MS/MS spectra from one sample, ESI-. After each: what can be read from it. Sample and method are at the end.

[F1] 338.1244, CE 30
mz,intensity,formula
59.0138,76,C2H3O2-
71.0137,13,C3H3O2-
73.0294,11,C3H5O2-
83.0138,3,
85.0294,10,C4H5O2-
89.0242,3,
99.0086,4,
101.0243,53,C4H5O3-
113.0244,13,C5H5O3-
116.0505,79,C8H6N-
159.0296,4,
161.0455,24,C6H9O5-
186.0561,7,C11H8NO2-
200.0714,4,C12H10NO2-
278.1034,100,C14H16NO5-
What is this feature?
Composition C16H20NO7-; not identified further. (p = 0.96). RT 48 s.

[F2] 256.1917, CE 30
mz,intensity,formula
58.0299,48,C2H4NO-
59.0139,22,C2H3O2-
107.9761,13,
140.1086,56,C8H14NO-
148.0749,13,
198.1497,100,C11H20NO2-
Best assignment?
Composition C14H26NO3-; not identified further. (p = 0.91). RT 50 s.

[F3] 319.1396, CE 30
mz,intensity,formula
59.0138,100,C2H3O2-
87.0448,13,C4H7O2-
167.1633,14,
221.0824,21,C12H13O4-
What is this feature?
Composition C14H23O8-; not identified further. (p = 0.90). RT 49 s.

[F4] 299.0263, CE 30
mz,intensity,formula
59.0138,3,C2H3O2-
150.9888,3,C3H3O7-
217.0022,3,
266.9641,2,
281.0165,2,C9H5N4O7-
282.9951,45,
283.9944,3,
299.0264,100,C9H7N4O8- precursor
Identity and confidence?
Level 4: C9H7N4O8-. RT 51 s.

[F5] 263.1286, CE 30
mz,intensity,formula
59.0138,69,C2H3O2-
87.0452,14,C4H7O2-
175.1131,15,C12H15O-
184.7767,12,
193.1232,100,C12H17O2-
232.2576,12,
Identity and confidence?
Composition C15H19O4-; not identified further. (p = 0.99). RT 51 s.

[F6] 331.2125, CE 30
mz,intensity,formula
59.0138,100,C2H3O2-
61.9848,5,
87.0091,6,C3H3O3-
223.1197,5,
240.7344,4,
271.1916,28,C15H27O4-
293.2255,5,
What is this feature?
Composition C17H31O6-; not identified further. (p = 0.91). RT 50 s.

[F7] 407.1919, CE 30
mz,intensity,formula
59.0141,100,C2H3O2-
87.0086,66,C3H3O3-
99.0449,83,C5H7O2-
154.1251,74,
158.0432,68,
191.9177,73,
Annotation?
Composition C18H31O10-; not identified further. This ion alone may not settle the call. (p = 0.94). RT 56 s.

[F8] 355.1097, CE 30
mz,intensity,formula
59.0140,38,C2H3O2-
77.9341,22,
134.0481,69,C7H6N2O-•
141.0730,23,
183.9976,24,
277.1231,100,C11H21N2O4S-
What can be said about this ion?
Likely formula C13H24N2O5S ([M+Cl]-, ion C13H24ClN2O5S-). This ion alone may not settle the call. (p = 0.91). RT 43 s.

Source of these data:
Instrument: Thermo Orbitrap ID-X Tribrid
Preparation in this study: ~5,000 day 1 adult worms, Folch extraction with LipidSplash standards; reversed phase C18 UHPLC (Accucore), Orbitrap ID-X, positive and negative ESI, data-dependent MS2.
Sample: run type: pooled QC; method: negative mode lipidomics, C18; material: Worms; chromatography: Reversed phase; Thermo Accucore Vanquish C18+ UHPLC (100 x 2.1mm, 1.5um)
Title: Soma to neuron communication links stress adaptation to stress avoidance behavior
